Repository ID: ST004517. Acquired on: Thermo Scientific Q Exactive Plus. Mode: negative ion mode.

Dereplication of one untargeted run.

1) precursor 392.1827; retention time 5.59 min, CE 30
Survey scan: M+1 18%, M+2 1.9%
    m/z: 61.988; RelativeIntensity: 13
    m/z: 71.014; RelativeIntensity: 16; ann: C3H3O2-
    m/z: 88.040; RelativeIntensity: 19; ann: C3H6NO2-
    m/z: 91.055; RelativeIntensity: 2; ann: C7H7-
    m/z: 92.867; RelativeIntensity: 2
    m/z: 92.921; RelativeIntensity: 2
    m/z: 115.003; RelativeIntensity: 28; ann: C4H3O4-
    m/z: 129.103; RelativeIntensity: 46; ann: C6H13N2O-
    m/z: 132.030; RelativeIntensity: 9; ann: C4H6NO4-
    m/z: 139.087; RelativeIntensity: 3; ann: C7H11N2O-
    m/z: 146.061; RelativeIntensity: 22; ann: C9H8NO-
    m/z: 208.134; RelativeIntensity: 2; ann: C12H18NO2-
    m/z: 218.082; RelativeIntensity: 2; ann: C12H12NO3-
    m/z: 259.146; RelativeIntensity: 3; ann: C15H19N2O2-
    m/z: 276.172; RelativeIntensity: 23; ann: C15H22N3O2-
    m/z: 277.155; RelativeIntensity: 20; ann: C15H21N2O3-
    m/z: 348.191; RelativeIntensity: 8; ann: C18H26N3O4- loss of CO2
    m/z: 392.182; RelativeIntensity: 100; ann: C19H26N3O6- precursor
Annotation?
The ion is C19H26N3O6-. Confidence 1.00.

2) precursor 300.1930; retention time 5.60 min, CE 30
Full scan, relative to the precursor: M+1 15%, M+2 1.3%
    m/z: 87.056; RelativeIntensity: 7; ann: C3H7N2O-
    m/z: 88.040; RelativeIntensity: 3
    m/z: 114.055; RelativeIntensity: 2
    m/z: 116.071; RelativeIntensity: 6; ann: C5H10NO2-
    m/z: 130.087; RelativeIntensity: 95; ann: C6H12NO2-
    m/z: 141.104; RelativeIntensity: 3
    m/z: 169.098; RelativeIntensity: 19; ann: C8H13N2O2-
    m/z: 185.166; RelativeIntensity: 15; ann: C10H21N2O-
    m/z: 213.022; RelativeIntensity: 4
    m/z: 217.052; RelativeIntensity: 2
    m/z: 256.203; RelativeIntensity: 19; ann: C13H26N3O2- loss of CO2
    m/z: 257.206; RelativeIntensity: 2
    m/z: 283.166; RelativeIntensity: 9; ann: C14H23N2O4- loss of NH3
    m/z: 300.193; RelativeIntensity: 100; ann: C14H26N3O4- precursor
Identity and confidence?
Ion C14H26N3O4-, likely [M-H]- of C14H27N3O4; structure open. Confidence 0.97.
Chance of each structure for C14H27N3O4 [M-H]-: Ala-Val-Leu, CC(C)CC(NC(=O)C(NC(=O)C(C)N)C(C)C)C(=O)O, p=0.23 | Ala-Val-Ile, CCC(C)C(NC(=O)C(NC(=O)C(C)N)C(C)C)C(=O)O, p=0.17 | other, p=0.60

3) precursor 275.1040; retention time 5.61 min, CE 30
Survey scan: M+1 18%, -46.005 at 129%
    m/z: 59.014; RelativeIntensity: 6; ann: C2H3O2-
    m/z: 71.014; RelativeIntensity: 14; ann: C3H3O2-
    m/z: 99.056; RelativeIntensity: 3; ann: C4H7N2O-
    m/z: 124.028; RelativeIntensity: 16; ann: C5H4N2O2-•
    m/z: 127.051; RelativeIntensity: 4; ann: C5H7N2O2-
    m/z: 130.087; RelativeIntensity: 4
    m/z: 140.059; RelativeIntensity: 3; ann: C6H8N2O2-•
    m/z: 146.060; RelativeIntensity: 3; ann: C9H8NO-
    m/z: 166.038; RelativeIntensity: 2
    m/z: 188.108; RelativeIntensity: 8; ann: C12H14NO- loss of C2HNO3
    m/z: 203.083; RelativeIntensity: 16; ann: C11H11N2O2- loss of C3H4O2
    m/z: 213.102; RelativeIntensity: 3; ann: C13H13N2O- loss of CH2O3
    m/z: 214.086; RelativeIntensity: 3
    m/z: 215.082; RelativeIntensity: 24; ann: C12H11N2O2- loss of C2H4O2
    m/z: 231.114; RelativeIntensity: 21; ann: C13H15N2O2- loss of CO2
    m/z: 247.073; RelativeIntensity: 3; ann: C12H11N2O4- loss of C2H4
    m/z: 257.094; RelativeIntensity: 8; ann: C14H13N2O3- loss of H2O
    m/z: 275.103; RelativeIntensity: 100; ann: C14H15N2O4- precursor
Annotation?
The ion is C14H15N2O4-. Likely class: Carboxylic acids and derivatives. Confidence 1.00.

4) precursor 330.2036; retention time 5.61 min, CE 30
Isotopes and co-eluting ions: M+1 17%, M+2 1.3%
    m/z: 61.988; RelativeIntensity: 37
    m/z: 74.025; RelativeIntensity: 2
    m/z: 116.072; RelativeIntensity: 3; ann: C5H10NO2-
    m/z: 126.056; RelativeIntensity: 2
    m/z: 127.051; RelativeIntensity: 3
    m/z: 130.087; RelativeIntensity: 69; ann: C6H12NO2-
    m/z: 144.936; RelativeIntensity: 2
    m/z: 145.062; RelativeIntensity: 16; ann: C5H9N2O3-
    m/z: 155.082; RelativeIntensity: 9; ann: C7H11N2O2-
    m/z: 185.166; RelativeIntensity: 21; ann: C10H21N2O-
    m/z: 199.108; RelativeIntensity: 3; ann: C9H15N2O3-
    m/z: 229.155; RelativeIntensity: 4; ann: C11H21N2O3-
    m/z: 242.187; RelativeIntensity: 17; ann: C12H24N3O2- loss of C3H4O3
    m/z: 267.126; RelativeIntensity: 3
    m/z: 268.135; RelativeIntensity: 16
    m/z: 286.177; RelativeIntensity: 38; ann: C13H24N3O4- loss of C2H4O
    m/z: 287.179; RelativeIntensity: 2
    m/z: 330.203; RelativeIntensity: 100; ann: C15H28N3O5- precursor
Annotation?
The ion is C15H28N3O5-. Confidence 1.00.

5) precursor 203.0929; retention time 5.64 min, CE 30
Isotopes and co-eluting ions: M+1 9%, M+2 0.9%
    m/z: 59.011; RelativeIntensity: 3
    m/z: 59.014; RelativeIntensity: 17; ann: C2H3O2-
    m/z: 62.032; RelativeIntensity: 3
    m/z: 73.029; RelativeIntensity: 5; ann: C3H5O2-
    m/z: 141.092; RelativeIntensity: 47; ann: C8H13O2- loss of CH2O3
    m/z: 143.071; RelativeIntensity: 100; ann: C7H11O3- loss of C2H4O2
    m/z: 144.074; RelativeIntensity: 4
    m/z: 180.124; RelativeIntensity: 3
    m/z: 185.083; RelativeIntensity: 10; ann: C9H13O4- loss of H2O
    m/z: 192.927; RelativeIntensity: 3
    m/z: 203.093; RelativeIntensity: 50; ann: C9H15O5- precursor
Which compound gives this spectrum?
The ion is C9H15O5-. Likely class: Hydroxy acids and derivatives. Confidence 1.00.
